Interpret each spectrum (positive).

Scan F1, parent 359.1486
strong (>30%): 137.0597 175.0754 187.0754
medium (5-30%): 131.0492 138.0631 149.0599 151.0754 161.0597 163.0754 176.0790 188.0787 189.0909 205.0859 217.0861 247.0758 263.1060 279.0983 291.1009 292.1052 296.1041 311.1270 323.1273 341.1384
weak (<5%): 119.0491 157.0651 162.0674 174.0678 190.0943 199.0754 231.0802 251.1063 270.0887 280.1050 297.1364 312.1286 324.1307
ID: Tentative: pinoresinol (C20H22O6, [M+H]+), COc1cc(C2OCC3C(c4ccc(O)c(OC)c4)OCC23)ccc1O, or a close isomer. Class: Furanoid lignans. It comes off at 2.5 min.
Peak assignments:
- 151.0754 C9H11O2+
- 157.0651 C11H9O+
- 175.0754 C11H11O2+
- 187.0754 C12H11O2+
- 189.0909 C12H13O2+
- 199.0754 C13H11O2+
- 217.0861 C13H13O3+
- 231.0802 C17H11O+
- 247.0758 C17H11O2+
- 251.1063 C17H15O2+
- 263.1060 C18H15O2+
- 291.1009 C19H15O3+
- 311.1270 C19H19O4+
- 323.1273 C20H19O4+
- 341.1384 C20H21O5+

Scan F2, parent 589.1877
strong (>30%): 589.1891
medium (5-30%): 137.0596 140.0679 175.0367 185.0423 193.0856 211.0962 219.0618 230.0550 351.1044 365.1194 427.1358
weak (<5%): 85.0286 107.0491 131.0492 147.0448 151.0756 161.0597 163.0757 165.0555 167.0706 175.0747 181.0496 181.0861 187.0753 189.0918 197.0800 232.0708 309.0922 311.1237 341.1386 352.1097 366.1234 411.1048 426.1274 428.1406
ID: Likely formula C27H34O13 ([M+Na]+, ion C27H34NaO13+). Estimated probability 1.00. It comes off at 2.5 min.
Peak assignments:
- 85.0286 C4H5O2+
- 107.0491 C7H7O+
- 131.0492 C9H7O+
- 147.0448 C9H7O2+
- 151.0756 C9H11O2+
- 161.0597 C10H9O2+
- 163.0757 C10H11O2+
- 165.0555 C9H9O3+
- 167.0706 C9H11O3+
- 175.0367 C8H8NaO3+
- 175.0747 C11H11O2+
- 181.0496 C9H9O4+
- 181.0861 C10H13O3+
- 185.0423 C6H10NaO5+
- 187.0753 C12H11O2+
- 189.0918 C12H13O2+
- 193.0856 C11H13O3+
- 197.0800 C10H13O4+
- 211.0962 C11H15O4+
- 219.0618 C10H12NaO4+
- 230.0550 C11H11NaO4+•
- 309.0922 C22H13O2+
- 311.1237 C17H20NaO4+
- 341.1386 C20H21O5+
- 351.1044 C15H20NaO8+
- 365.1194 C16H22NaO8+
- 411.1048 C20H20NaO8+
- 426.1274 C21H23NaO8+•
- 427.1358 C21H24NaO8+
- 589.1891 C27H34NaO13+ precursor

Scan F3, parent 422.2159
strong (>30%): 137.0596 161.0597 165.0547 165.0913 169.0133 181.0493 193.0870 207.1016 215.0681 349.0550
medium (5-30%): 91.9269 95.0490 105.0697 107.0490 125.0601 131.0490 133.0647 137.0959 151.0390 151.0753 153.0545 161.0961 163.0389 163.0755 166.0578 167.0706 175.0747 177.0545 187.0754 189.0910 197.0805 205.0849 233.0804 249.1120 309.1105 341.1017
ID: Likely formula C22H28O7 ([M+NH4]+, ion C22H32NO7+). Estimated probability 0.97. It comes off at 2.5 min.
Peak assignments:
- 95.0490 C6H7O+
- 105.0697 C8H9+
- 107.0490 C7H7O+
- 125.0601 C7H9O2+
- 131.0490 C9H7O+
- 133.0647 C9H9O+
- 137.0959 C9H13O+
- 151.0390 C8H7O3+
- 151.0753 C9H11O2+
- 153.0545 C8H9O3+
- 161.0597 C10H9O2+
- 161.0961 C11H13O+
- 163.0389 C9H7O3+
- 163.0755 C10H11O2+
- 165.0547 C9H9O3+
- 165.0913 C10H13O2+
- 167.0706 C9H11O3+
- 169.0133 C7H5O5+
- 175.0747 C11H11O2+
- 177.0545 C10H9O3+
- 181.0493 C9H9O4+
- 187.0754 C12H11O2+
- 189.0910 C12H13O2+
- 197.0805 C10H13O4+
- 205.0849 C12H13O3+
- 207.1016 C12H15O3+
- 233.0804 C13H13O4+
- 249.1120 C14H17O4+
- 309.1105 C19H17O4+

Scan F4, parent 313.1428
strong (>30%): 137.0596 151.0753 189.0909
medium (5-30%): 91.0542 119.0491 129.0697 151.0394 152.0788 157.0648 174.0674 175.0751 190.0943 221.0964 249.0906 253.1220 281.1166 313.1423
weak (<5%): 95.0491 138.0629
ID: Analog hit: 1-(4-hydroxy-3-methoxyphenyl)-6-methoxy-2,3-dimethyl-3,4-dihydro-1H-naphthalene-2,7-diol | COc1cc(C2c3cc(O)c(OC)cc3CC(C)C2(C)O)ccc1O | [M+H-H2O]+ | delta -14.0157 | -CH2. That gives C19H21O4+. Treat the relationship as a lead only. It comes off at 2.5 min.
Peak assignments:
- 91.0542 C7H7+
- 119.0491 C8H7O+
- 129.0697 C10H9+
- 151.0753 C9H11O2+
- 157.0648 C11H9O+
- 175.0751 C11H11O2+
- 189.0909 C12H13O2+
- 313.1423 C19H21O4+ precursor

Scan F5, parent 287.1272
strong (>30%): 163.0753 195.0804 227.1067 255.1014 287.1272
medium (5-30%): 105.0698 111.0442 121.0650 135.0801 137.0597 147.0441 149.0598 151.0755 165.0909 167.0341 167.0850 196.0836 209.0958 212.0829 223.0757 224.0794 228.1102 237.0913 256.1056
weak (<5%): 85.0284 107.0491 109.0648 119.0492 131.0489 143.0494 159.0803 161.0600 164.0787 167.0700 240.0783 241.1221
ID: The ion is C17H19O4+. Class: Stilbenes. Estimated probability 1.00. It comes off at 2.5 min.
Peak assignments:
- 105.0698 C8H9+
- 107.0491 C7H7O+
- 109.0648 C7H9O+
- 111.0442 C6H7O2+
- 121.0650 C8H9O+
- 131.0489 C9H7O+
- 135.0801 C9H11O+
- 147.0441 C9H7O2+
- 149.0598 C9H9O2+
- 151.0755 C9H11O2+
- 159.0803 C11H11O+
- 163.0753 C10H11O2+
- 165.0909 C10H13O2+
- 167.0341 C8H7O4+
- 167.0700 C9H11O3+
- 167.0850 C13H11+
- 195.0804 C14H11O+
- 209.0958 C15H13O+
- 223.0757 C15H11O2+
- 227.1067 C15H15O2+
- 237.0913 C16H13O2+
- 241.1221 C16H17O2+
- 255.1014 C16H15O3+
- 287.1272 C17H19O4+ precursor

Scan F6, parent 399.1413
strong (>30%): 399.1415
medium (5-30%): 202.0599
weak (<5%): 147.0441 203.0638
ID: Likely formula C20H24O7 ([M+Na]+, ion C20H24NaO7+). Estimated probability 0.98. It comes off at 2.5 min.
Peak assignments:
- 147.0441 C9H7O2+
- 202.0599 C10H11NaO3+•
- 399.1415 C20H24NaO7+ precursor
Candidates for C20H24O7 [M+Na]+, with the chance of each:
- COc1cc(C(O)C(CO)Oc2ccc(C=CCO)cc2OC)ccc1O, p=39%
- not listed, p=61%

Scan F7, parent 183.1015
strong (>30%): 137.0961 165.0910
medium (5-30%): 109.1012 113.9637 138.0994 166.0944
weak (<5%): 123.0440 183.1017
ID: Likely formula C10H14O3 ([M+H]+, ion C10H15O3+). Estimated probability 0.94. It comes off at 2.5 min.
Peak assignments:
- 109.1012 C8H13+
- 137.0961 C9H13O+
- 165.0910 C10H13O2+
- 183.1017 C10H15O3+ precursor

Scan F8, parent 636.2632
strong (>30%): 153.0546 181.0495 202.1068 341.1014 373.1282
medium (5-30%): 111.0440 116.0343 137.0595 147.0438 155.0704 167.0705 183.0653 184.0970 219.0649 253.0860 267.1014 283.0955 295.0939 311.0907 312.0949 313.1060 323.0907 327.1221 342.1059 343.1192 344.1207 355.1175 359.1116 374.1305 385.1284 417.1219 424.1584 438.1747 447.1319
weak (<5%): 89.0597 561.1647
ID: The ion is C31H42NO13+. Estimated probability 0.99. It comes off at 2.5 min.
Peak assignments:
- 89.0597 C4H9O2+
- 111.0440 C6H7O2+
- 147.0438 C9H7O2+
- 153.0546 C8H9O3+
- 155.0704 C8H11O3+
- 167.0705 C9H11O3+
- 181.0495 C9H9O4+
- 183.0653 C9H11O4+
- 184.0970 C9H14NO3+
- 202.1068 C9H16NO4+
- 219.0649 C12H11O4+
- 253.0860 C16H13O3+
- 267.1014 C17H15O3+
- 283.0955 C17H15O4+
- 311.0907 C18H15O5+
- 313.1060 C18H17O5+
- 323.0907 C19H15O5+
- 327.1221 C19H19O5+
- 341.1014 C19H17O6+
- 343.1192 C19H19O6+
- 355.1175 C20H19O6+
- 359.1116 C19H19O7+
- 373.1282 C20H21O7+
- 385.1284 C21H21O7+
- 424.1584 C20H26NO9+
- 438.1747 C21H28NO9+

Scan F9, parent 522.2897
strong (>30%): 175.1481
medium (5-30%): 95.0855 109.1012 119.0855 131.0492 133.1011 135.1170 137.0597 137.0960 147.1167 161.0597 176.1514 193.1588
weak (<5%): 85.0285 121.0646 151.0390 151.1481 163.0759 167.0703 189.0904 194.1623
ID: Likely formula C24H40O11 ([M+NH4]+, ion C24H44NO11+). Estimated probability 0.91. It comes off at 2.5 min.
Peak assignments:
- 95.0855 C7H11+
- 109.1012 C8H13+
- 119.0855 C9H11+
- 131.0492 C9H7O+
- 133.1011 C10H13+
- 135.1170 C10H15+
- 137.0960 C9H13O+
- 147.1167 C11H15+
- 151.0390 C8H7O3+
- 161.0597 C10H9O2+
- 163.0759 C10H11O2+
- 175.1481 C13H19+
- 193.1588 C13H21O+

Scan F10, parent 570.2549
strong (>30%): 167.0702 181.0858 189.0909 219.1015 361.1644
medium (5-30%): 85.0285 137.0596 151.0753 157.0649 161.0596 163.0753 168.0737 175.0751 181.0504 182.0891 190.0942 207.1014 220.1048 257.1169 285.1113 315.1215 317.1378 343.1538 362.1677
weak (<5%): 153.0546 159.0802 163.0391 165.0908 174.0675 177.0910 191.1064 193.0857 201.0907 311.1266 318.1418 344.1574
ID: Likely formula C27H36O12 ([M+NH4]+, ion C27H40NO12+). Estimated probability 0.92. It comes off at 2.5 min.
Peak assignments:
- 85.0285 C4H5O2+
- 151.0753 C9H11O2+
- 153.0546 C8H9O3+
- 157.0649 C11H9O+
- 161.0596 C10H9O2+
- 163.0391 C9H7O3+
- 163.0753 C10H11O2+
- 167.0702 C9H11O3+
- 175.0751 C11H11O2+
- 177.0910 C11H13O2+
- 181.0504 C9H9O4+
- 181.0858 C10H13O3+
- 189.0909 C12H13O2+
- 201.0907 C13H13O2+
- 207.1014 C12H15O3+
- 219.1015 C13H15O3+
- 257.1169 C16H17O3+
- 285.1113 C17H17O4+
- 311.1266 C19H19O4+
- 315.1215 C18H19O5+
- 317.1378 C18H21O5+
- 343.1538 C20H23O5+
- 361.1644 C20H25O6+

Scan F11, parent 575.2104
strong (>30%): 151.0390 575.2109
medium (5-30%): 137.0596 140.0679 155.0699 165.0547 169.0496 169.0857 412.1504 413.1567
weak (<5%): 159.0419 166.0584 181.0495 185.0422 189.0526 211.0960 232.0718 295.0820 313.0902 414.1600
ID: Likely formula C27H36O12 ([M+Na]+, ion C27H36NaO12+). Estimated probability 0.99. It comes off at 2.5 min.
Peak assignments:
- 151.0390 C8H7O3+
- 155.0699 C8H11O3+
- 159.0419 C8H8NaO2+
- 165.0547 C9H9O3+
- 169.0496 C8H9O4+
- 169.0857 C9H13O3+
- 181.0495 C9H9O4+
- 185.0422 C6H10NaO5+
- 189.0526 C9H10NaO3+
- 211.0960 C11H15O4+
- 295.0820 C14H15O7+
- 412.1504 C21H25NaO7+•
- 413.1567 C21H26NaO7+
- 575.2109 C27H36NaO12+ precursor

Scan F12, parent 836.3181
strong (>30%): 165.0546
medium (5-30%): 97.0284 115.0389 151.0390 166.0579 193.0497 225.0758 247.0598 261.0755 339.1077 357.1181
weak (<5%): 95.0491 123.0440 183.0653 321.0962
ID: Likely formula C36H50O21 ([M+NH4]+, ion C36H54NO21+). Estimated probability 0.92. It comes off at 2.5 min.
Peak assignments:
- 97.0284 C5H5O2+
- 115.0389 C5H7O3+
- 151.0390 C8H7O3+
- 165.0546 C9H9O3+
- 183.0653 C9H11O4+
- 193.0497 C10H9O4+
- 225.0758 C11H13O5+
- 247.0598 C13H11O5+
- 261.0755 C14H13O5+
- 321.0962 C16H17O7+
- 339.1077 C16H19O8+
- 357.1181 C16H21O9+

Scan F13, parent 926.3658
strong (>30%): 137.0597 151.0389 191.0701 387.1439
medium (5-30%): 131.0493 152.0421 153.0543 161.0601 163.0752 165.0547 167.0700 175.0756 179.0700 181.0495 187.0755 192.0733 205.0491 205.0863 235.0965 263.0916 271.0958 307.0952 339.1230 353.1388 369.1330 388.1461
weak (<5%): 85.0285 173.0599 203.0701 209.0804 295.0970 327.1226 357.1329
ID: Likely formula C43H56O21 ([M+NH4]+, ion C43H60NO21+). Estimated probability 0.95. It comes off at 2.5 min.
Peak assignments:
- 85.0285 C4H5O2+
- 131.0493 C9H7O+
- 151.0389 C8H7O3+
- 153.0543 C8H9O3+
- 161.0601 C10H9O2+
- 163.0752 C10H11O2+
- 165.0547 C9H9O3+
- 167.0700 C9H11O3+
- 173.0599 C11H9O2+
- 175.0756 C11H11O2+
- 179.0700 C10H11O3+
- 181.0495 C9H9O4+
- 187.0755 C12H11O2+
- 191.0701 C11H11O3+
- 203.0701 C12H11O3+
- 205.0491 C11H9O4+
- 205.0863 C12H13O3+
- 209.0804 C11H13O4+
- 235.0965 C13H15O4+
- 263.0916 C14H15O5+
- 271.0958 C16H15O4+
- 295.0970 C18H15O4+
- 307.0952 C19H15O4+
- 327.1226 C19H19O5+
- 339.1230 C20H19O5+
- 353.1388 C21H21O5+
- 357.1329 C20H21O6+
- 369.1330 C21H21O6+
- 387.1439 C21H23O7+

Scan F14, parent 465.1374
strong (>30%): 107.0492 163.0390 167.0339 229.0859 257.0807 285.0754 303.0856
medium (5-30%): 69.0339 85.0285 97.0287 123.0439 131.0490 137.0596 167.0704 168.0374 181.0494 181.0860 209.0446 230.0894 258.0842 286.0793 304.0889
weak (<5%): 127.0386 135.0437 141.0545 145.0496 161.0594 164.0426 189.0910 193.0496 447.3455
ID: Likely formula C22H24O11 ([M+H]+, ion C22H25O11+). Class: Flavonoids. Estimated probability 0.99. It comes off at 2.6 min.
Peak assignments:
- 69.0339 C4H5O+
- 85.0285 C4H5O2+
- 97.0287 C5H5O2+
- 107.0492 C7H7O+
- 123.0439 C7H7O2+
- 131.0490 C9H7O+
- 135.0437 C8H7O2+
- 145.0496 C6H9O4+
- 161.0594 C10H9O2+
- 163.0390 C9H7O3+
- 167.0339 C8H7O4+
- 167.0704 C9H11O3+
- 181.0494 C9H9O4+
- 181.0860 C10H13O3+
- 189.0910 C12H13O2+
- 209.0446 C10H9O5+
- 229.0859 C14H13O3+
- 257.0807 C15H13O4+
- 285.0754 C16H13O5+
- 303.0856 C16H15O6+

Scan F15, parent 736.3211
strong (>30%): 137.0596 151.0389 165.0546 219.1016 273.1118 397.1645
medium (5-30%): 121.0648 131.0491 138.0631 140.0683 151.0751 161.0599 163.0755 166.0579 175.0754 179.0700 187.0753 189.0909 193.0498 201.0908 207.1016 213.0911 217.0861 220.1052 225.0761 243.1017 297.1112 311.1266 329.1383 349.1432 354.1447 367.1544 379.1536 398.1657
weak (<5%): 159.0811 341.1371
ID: Likely formula C36H46O15 ([M+NH4]+, ion C36H50NO15+). Estimated probability 0.94. It comes off at 2.6 min.
Peak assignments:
- 121.0648 C8H9O+
- 131.0491 C9H7O+
- 151.0389 C8H7O3+
- 151.0751 C9H11O2+
- 159.0811 C11H11O+
- 161.0599 C10H9O2+
- 163.0755 C10H11O2+
- 165.0546 C9H9O3+
- 175.0754 C11H11O2+
- 179.0700 C10H11O3+
- 187.0753 C12H11O2+
- 189.0909 C12H13O2+
- 193.0498 C10H9O4+
- 201.0908 C13H13O2+
- 207.1016 C12H15O3+
- 213.0911 C14H13O2+
- 217.0861 C13H13O3+
- 219.1016 C13H15O3+
- 225.0761 C11H13O5+
- 243.1017 C15H15O3+
- 273.1118 C16H17O4+
- 297.1112 C18H17O4+
- 311.1266 C19H19O4+
- 329.1383 C19H21O5+
- 349.1432 C22H21O4+
- 367.1544 C22H23O5+
- 379.1536 C23H23O5+
- 397.1645 C23H25O6+

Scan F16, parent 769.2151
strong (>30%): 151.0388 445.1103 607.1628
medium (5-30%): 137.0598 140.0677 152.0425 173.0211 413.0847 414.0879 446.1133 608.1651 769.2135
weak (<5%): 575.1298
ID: Likely formula C32H42O20 ([M+Na]+, ion C32H42NaO20+). Class: Tannins. Estimated probability 0.95. It comes off at 2.6 min.
Peak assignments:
- 151.0388 C8H7O3+
- 173.0211 C8H6NaO3+
- 445.1103 C20H22NaO10+
- 607.1628 C26H32NaO15+
- 769.2135 C32H42NaO20+ precursor
Candidates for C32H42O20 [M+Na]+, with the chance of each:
- COC(=O)CC1C(C(=O)OC)=COC(OC2OC(CO)C(O)C(O)C2O)C1=CCOC(=O)c1ccc(OC2OC(CO)C(O)C(O)C2O)c(OC)c1 (in silico), p=18%
- not listed, p=82%

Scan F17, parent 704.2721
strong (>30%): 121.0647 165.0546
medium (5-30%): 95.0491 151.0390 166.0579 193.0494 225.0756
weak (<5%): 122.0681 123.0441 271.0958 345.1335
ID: Formula C31H42O17, ion [M+NH4]+. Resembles Nuezhenide (CC=C1C(OC2OC(CO)C(O)C(O)C2O)OC=C(C(=O)OC)C1CC(=O)OCC1OC(OCCc2ccc(O)cc2)C(O)C(O)C1O) but not peak for peak; possibly an isomer. The isomer Excelside b (CC=C1C(OC2OC(COC3OC(CO)C(O)C(O)C3O)C(O)C(O)C2O)OC=C(C(=O)OC)C1CC(=O)OCCc1ccc(O)cc1) fits about as well. Compound class: Lipids and lipid-like molecules > Saccharolipids. It comes off at 2.7 min.
Peak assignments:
- 95.0491 C6H7O+
- 121.0647 C8H9O+
- 123.0441 C7H7O2+
- 151.0390 C8H7O3+
- 165.0546 C9H9O3+
- 193.0494 C10H9O4+
- 225.0756 C11H13O5+

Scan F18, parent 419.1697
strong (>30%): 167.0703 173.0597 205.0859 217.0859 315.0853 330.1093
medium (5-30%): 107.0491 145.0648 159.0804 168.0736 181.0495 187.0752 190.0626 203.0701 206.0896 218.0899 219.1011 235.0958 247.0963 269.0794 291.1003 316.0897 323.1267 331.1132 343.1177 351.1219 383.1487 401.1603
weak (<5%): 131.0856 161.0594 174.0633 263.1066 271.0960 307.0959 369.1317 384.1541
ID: Formula C22H26O8, ion [M+H]+. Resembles syringaresinol (c1(OC)cc(C2OCC3C(c4cc(OC)c(O)c(OC)c4)OCC23)cc(OC)c1O) but not peak for peak; possibly an isomer. Class: Lignans, neolignans and related compounds > Furanoid lignans. It comes off at 2.7 min.
Peak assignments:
- 107.0491 C7H7O+
- 145.0648 C10H9O+
- 167.0703 C9H11O3+
- 173.0597 C11H9O2+
- 181.0495 C9H9O4+
- 187.0752 C12H11O2+
- 203.0701 C12H11O3+
- 205.0859 C12H13O3+
- 217.0859 C13H13O3+
- 219.1011 C13H15O3+
- 235.0958 C13H15O4+
- 247.0963 C14H15O4+
- 291.1003 C19H15O3+
- 315.0853 C17H15O6+
- 330.1093 C18H18O6+•
- 343.1177 C19H19O6+
- 351.1219 C21H19O5+

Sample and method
Organism or sample type: Mus musculus
Mass spectrometer: Q Exactive
Preparation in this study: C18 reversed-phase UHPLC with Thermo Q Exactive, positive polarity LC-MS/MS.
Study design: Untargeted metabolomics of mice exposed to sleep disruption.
Sample metadata: method: C18 reversed-phase UHPLC, positive mode, Q Exactive; treatment: sleep disruption (group not specified); strain: C57BL/6N
Dataset: ONR MouseStudy
